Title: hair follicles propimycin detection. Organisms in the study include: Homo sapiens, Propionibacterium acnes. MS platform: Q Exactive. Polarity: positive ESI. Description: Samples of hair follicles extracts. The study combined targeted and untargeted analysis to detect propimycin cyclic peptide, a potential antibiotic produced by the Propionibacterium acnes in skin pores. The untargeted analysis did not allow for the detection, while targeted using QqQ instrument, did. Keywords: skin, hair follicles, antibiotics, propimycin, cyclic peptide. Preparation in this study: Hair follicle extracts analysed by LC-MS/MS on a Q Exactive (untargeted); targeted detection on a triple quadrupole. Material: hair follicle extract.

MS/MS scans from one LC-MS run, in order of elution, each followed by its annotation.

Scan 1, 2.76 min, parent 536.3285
89.060   100 C4H9O2+
133.086   68 C6H13O3+
101.060   50 C5H9O2+
145.088   42
519.301   31 C22H47O13+ (NH3 lost)
299.066   20
177.114   18 C11H15NO+•
163.098   15 C10H13NO+•
207.124   10 C12H17NO2+•
189.114   8
99.045   6 C5H7O2+
447.351   5
520.314   5
87.045   5 C4H7O2+
417.843   4
119.071   4 C5H11O3+
264.329   4
Call: The ion is C22H50NO13+.

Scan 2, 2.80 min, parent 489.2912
89.060   100 C4H9O2+
133.086   77 C6H13O3+
101.061   14
145.086   13 C7H13O3+
177.113   12 C8H17O4+
87.044   9 C4H7O2+
90.064   5
Call: The ion is C21H45O12+.

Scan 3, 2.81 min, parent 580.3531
89.060   100 C4H9O2+
133.086   90 C6H13O3+
101.060   49 C5H9O2+
145.086   31 C7H13O3+
563.327   23 C24H51O14+ (NH3 lost)
177.115   16 C11H15NO+•
163.098   14
99.045   14 C5H7O2+
87.045   13 C4H7O2+
207.125   7
251.151   5
189.115   5
134.090   4
195.123   4 C8H19O5+
374.813   4
426.453   4
107.072   4
Call: Likely formula C24H50O14 ([M+NH4]+, ion C24H54NO14+).
Candidates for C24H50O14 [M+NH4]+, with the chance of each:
  0.12 OCCOCCOCCOCCOCC(O)COCCOCC(O)COCCOCCOCCOCCO (in silico)
  0.88 none of these

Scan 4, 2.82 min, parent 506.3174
89.060   100 C4H9O2+
133.086   91 C6H13O3+
489.291   22 C21H45O12+ (NH3 lost)
145.086   20
177.112   19 C8H17O4+
101.060   16
87.044   10 C4H7O2+
189.112   8
490.294   6
134.089   6
195.123   6
239.149   6
90.063   5
447.347   4
251.148   3 C11H23O6+
Call: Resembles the [M+NH4]+ spectrum of dodecaethylene glycol (OCCOCCOCCOCCOCCOCCOCCOCCOCCOCCOCCOCCO, m/z 564.3590); the precursor differs by -C3H6O. Formula C21H44O12, [M+NH4]+. The scaffold is a hypothesis.

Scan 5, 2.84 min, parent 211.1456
211.144   100 precursor
86.097   39 C5H12N+
95.086   19 C7H11+
183.152   14
81.070   13 C6H9+
149.012   12
88.076   11 C4H10NO+
98.060   10 C5H8NO+
194.119   7
107.087   7
83.087   7 C6H11+
109.103   7
114.093   6
85.102   6 C6H13+
119.087   3
138.129   3 C9H16N+ (C2H3NO2 lost)
123.118   3
167.024   3
93.071   3 C7H9+
121.102   3
149.061   3
80.948   3
Call: Likely formula C11H18N2O2 ([M+H]+, ion C11H19N2O2+).
Candidates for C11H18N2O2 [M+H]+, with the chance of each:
  0.15 Cyclo(proline-leucine), CC(C)CC1NC(=O)C2CCCN2C1=O
  0.85 none of these
